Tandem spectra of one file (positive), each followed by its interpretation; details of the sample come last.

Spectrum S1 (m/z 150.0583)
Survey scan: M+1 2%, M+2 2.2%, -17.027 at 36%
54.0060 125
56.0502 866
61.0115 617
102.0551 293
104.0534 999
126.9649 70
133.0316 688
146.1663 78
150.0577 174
C5H11NO2S, seen as [M+H]+. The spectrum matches Methionine, CSCCC(N)C(=O)O (MSI level 2). Stereochemistry is not determined. Belongs to Organic acids and derivatives > Carboxylic acids and derivatives. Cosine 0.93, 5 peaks. Retention time: 7.9 min.
Annotated peaks: 56.0502: C3H6N+ loss of C2H6O2S | 61.0115: C2H5S+ loss of C3H7NO2 | 102.0551: C4H8NO2+ loss of CH4S | 104.0534: C4H10NS+ loss of CH2O2 | 133.0316: C5H9O2S+ loss of NH3 | 150.0577: C5H12NO2S+ (precursor)

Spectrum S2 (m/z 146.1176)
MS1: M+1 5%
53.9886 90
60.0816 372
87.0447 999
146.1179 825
The ion is C7H16NO2+. Retention time: 9.7 min.
Annotated peaks: 60.0816: C3H10N+ loss of C4H6O2 | 87.0447: C4H7O2+ loss of C3H9N | 146.1179: C7H16NO2+ (precursor)

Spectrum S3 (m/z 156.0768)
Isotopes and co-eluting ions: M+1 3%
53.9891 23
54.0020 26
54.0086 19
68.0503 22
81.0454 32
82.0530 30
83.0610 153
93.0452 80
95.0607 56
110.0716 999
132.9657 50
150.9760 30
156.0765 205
C6H9N3O2, seen as [M+H]+. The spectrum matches histidine, NC(Cc1cnc[nH]1)C(=O)O (MSI level 2). Belongs to Carboxylic acids and derivatives. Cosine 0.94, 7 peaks. Retention time: 13.0 min.
Annotated peaks: 68.0503: C4H6N+ loss of C2H4N2O2 | 81.0454: C4H5N2+ (*Cc1cnc[nH]1) | 83.0610: C4H7N2+ (*Cc1cnc[nH]1) | 93.0452: C5H5N2+ loss of CH5NO2 | 95.0607: C5H7N2+ loss of CH3NO2 | 110.0716: C5H8N3+ histidine immonium | 156.0765: C6H10N3O2+ (precursor)

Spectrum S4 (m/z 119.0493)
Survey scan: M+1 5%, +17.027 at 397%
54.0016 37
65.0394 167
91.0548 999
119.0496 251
The ion is C8H7O+. May be an in-source fragment. Retention time: 9.5 min.
Annotated peaks: 65.0394: C5H5+ loss of C3H2O | 91.0548: C7H7+ loss of CO | 119.0496: C8H7O+ (precursor)

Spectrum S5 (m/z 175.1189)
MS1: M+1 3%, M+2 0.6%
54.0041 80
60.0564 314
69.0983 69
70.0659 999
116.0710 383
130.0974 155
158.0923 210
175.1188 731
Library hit: Arginine; C6H14N4O2; [M+H]+; N=C(N)NCCCC(N)C(=O)O. Isomers are not excluded. Class: Organic acids and derivatives > Carboxylic acids and derivatives. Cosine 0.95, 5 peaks. Retention time: 20.3 min.
Annotated peaks: 70.0659: C4H8N+ | 116.0710: C5H10NO2+ (*CCCC(N)C(=O)O) | 130.0974: C5H12N3O+ loss of CH3NO | 158.0923: C6H12N3O2+ loss of NH3 | 175.1188: C6H15N4O2+ (precursor)

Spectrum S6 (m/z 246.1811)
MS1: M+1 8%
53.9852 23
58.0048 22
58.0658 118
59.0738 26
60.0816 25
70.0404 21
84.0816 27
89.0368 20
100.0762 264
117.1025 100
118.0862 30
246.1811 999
The ion is C11H24N3O3+. Class: Carboxylic acids and derivatives. Retention time: 18.4 min.
Possible structures for C11H24N3O3 [M]+ (probability): C[N+](C)(C)CC(=O)NCCCCC(N)C(=O)O: 22% | C[N+](C)(C)CC(=O)NC(CCCCN)C(=O)O (in silico): 12% | not listed: 66%
Annotated peaks: 58.0658: C3H8N+ | 60.0816: C3H10N+ | 84.0816: C5H10N+ | 100.0762: C5H10NO+ | 117.1025: C5H13N2O+ | 118.0862: C5H12NO2+ | 246.1811: C11H24N3O3+ (precursor)

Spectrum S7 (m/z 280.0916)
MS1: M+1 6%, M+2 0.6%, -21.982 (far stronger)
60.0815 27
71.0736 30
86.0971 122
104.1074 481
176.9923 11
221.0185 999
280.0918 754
Glycero-3-phosphocholine, C[N+](C)(C)CCOP(=O)([O-])OCC(O)CO; C8H20NO6P, [M+Na]+. No standard was run. Class: Glycerophospholipids. Retention time: 10.8 min.
Possible structures for C8H20NO6P [M+Na]+ (probability): Glycero-3-phosphocholine, C[N+](C)(C)CCOP(=O)([O-])OCC(O)CO: 98% | not listed: 2%
Annotated peaks: 86.0971: C5H12N+ | 104.1074: C5H14NO+ choline | 221.0185: C5H11NaO6P+ (*CCOP(=O)([O-])OCC(O)CO) | 280.0918: C8H20NNaO6P+ (precursor)

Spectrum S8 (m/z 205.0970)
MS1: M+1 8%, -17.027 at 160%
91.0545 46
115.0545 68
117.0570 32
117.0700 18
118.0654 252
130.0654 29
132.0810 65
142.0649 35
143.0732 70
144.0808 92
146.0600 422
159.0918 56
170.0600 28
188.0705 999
Level 2: Tryptophan | C11H12N2O2 | [M+H]+ | C(=O)(O)C(N)Cc1c[nH]c2ccccc12 A positional isomer or stereoisomer could give the same spectrum. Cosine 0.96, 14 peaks. Retention time: 8.1 min.
Annotated peaks: 91.0545: C7H7+ | 115.0545: C9H7+ loss of C2H6N2O2 | 117.0700: C9H9+ loss of C2H4N2O2 | 118.0654: C8H8N+ (*c1c[nH]c2ccccc12) | 130.0654: C9H8N+ indolylmethyl (quinolinium) | 132.0810: C9H10N+ (*Cc1c[nH]c2ccccc12) | 142.0649: C10H8N+ loss of CH5NO2 | 144.0808: C10H10N+ loss of CH3NO2 | 146.0600: C9H8NO+ loss of C2H5NO | 159.0918: C10H11N2+ tryptophan immonium | 170.0600: C11H8NO+ loss of H2O + NH3 | 188.0705: C11H10NO2+ loss of NH3

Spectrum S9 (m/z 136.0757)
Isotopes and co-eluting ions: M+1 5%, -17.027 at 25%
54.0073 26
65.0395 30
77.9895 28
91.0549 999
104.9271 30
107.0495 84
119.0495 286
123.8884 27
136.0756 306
The ion is C8H10NO+. Retention time: 9.4 min.
Annotated peaks: 91.0549: C7H7+ loss of CH3NO | 107.0495: C7H7O+ loss of CH3N | 119.0495: C8H7O+ loss of NH3 | 136.0756: C8H10NO+ (precursor)

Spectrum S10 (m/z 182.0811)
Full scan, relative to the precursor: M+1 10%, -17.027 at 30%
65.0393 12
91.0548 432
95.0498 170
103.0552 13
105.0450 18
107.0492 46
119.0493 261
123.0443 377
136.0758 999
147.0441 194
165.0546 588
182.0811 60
Putatively Tyrosine (C9H11NO3, [M+H]+): NC(Cc1ccc(O)cc1)C(=O)O No standard was run, so an isomer is possible. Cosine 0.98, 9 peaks. Retention time: 9.5 min.
Annotated peaks: 91.0548: C7H7+ loss of C2H5NO3 | 95.0498: C6H7O+ loss of C3H5NO2 | 103.0552: C8H7+ loss of CH5NO3 | 107.0492: C7H7O+ loss of C2H5NO2 | 119.0493: C8H7O+ loss of CH5NO2 | 123.0443: C7H7O2+ loss of C2H5NO | 136.0758: C8H10NO+ loss of CH2O2 | 147.0441: C9H7O2+ loss of H2O + NH3 | 165.0546: C9H9O3+ loss of NH3 | 182.0811: C9H12NO3+ (precursor)

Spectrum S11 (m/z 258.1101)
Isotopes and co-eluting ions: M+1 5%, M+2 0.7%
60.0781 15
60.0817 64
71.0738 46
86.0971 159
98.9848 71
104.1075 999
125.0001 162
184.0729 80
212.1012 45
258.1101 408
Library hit: Glycero-3-phosphocholine; C8H20NO6P; [M+H]+; C[N+](C)(C)CCOP(=O)([O-])OCC(O)CO. Stereochemistry is not determined. Compound class: Lipids and lipid-like molecules / Glycerophospholipids. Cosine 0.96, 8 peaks. Retention time: 10.6 min.
Annotated peaks: 60.0817: C3H10N+ | 86.0971: C5H12N+ | 98.9848: H4O4P+ | 104.1075: C5H14NO+ | 125.0001: C2H6O4P+ | 184.0729: C5H15NO4P+ loss of C3H6O2 | 258.1101: C8H21NO6P+ (precursor)

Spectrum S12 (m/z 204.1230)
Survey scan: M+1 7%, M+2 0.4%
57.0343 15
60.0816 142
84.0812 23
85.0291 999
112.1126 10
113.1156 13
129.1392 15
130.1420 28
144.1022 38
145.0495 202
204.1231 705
[M+H]+, C9H17NO4, CC(=O)OC(CC(=O)[O-])C[N+](C)(C)C, Acetylcarnitine [level 2] Lipid shorthand: CAR 2:0. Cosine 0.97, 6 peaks. Retention time: 7.4 min.
Annotated peaks: 57.0343: C3H5O+ | 60.0816: C3H10N+ protonated trimethylamine | 84.0812: C5H10N+ | 85.0291: C4H5O2+ acylcarnitine marker | 144.1022: C7H14NO2+ loss of C2H4O2 | 145.0495: C6H9O4+ loss of C3H9N | 204.1231: C9H18NO4+ (precursor)

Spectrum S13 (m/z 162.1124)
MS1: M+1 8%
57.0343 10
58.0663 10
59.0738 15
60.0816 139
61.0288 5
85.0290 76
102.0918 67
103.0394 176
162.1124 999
The ion is C7H16NO3+. Class: Organonitrogen compounds. Retention time: 9.6 min.
Annotated peaks: 57.0343: C3H5O+ | 60.0816: C3H10N+ | 85.0290: C4H5O2+ loss of C3H11NO | 102.0918: C5H12NO+ loss of C2H4O2 | 103.0394: C4H7O3+ loss of C3H9N | 162.1124: C7H16NO3+ (precursor)

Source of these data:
Organism: Homo sapiens
Acquired on: Thermo Q Exactive HF hybrid Orbitrap
Treatment: vehicle (PBS)
Material: cultured PDAC cells
Run details: chromatography: HILIC; WatersTM CSH-C18 (2.1 x100 mm, 1.7 μm)
Dataset: Targeting Pancreatic Cancer Metabolic Dependencies through Glutamine Antagonism (Lipidomics-human)
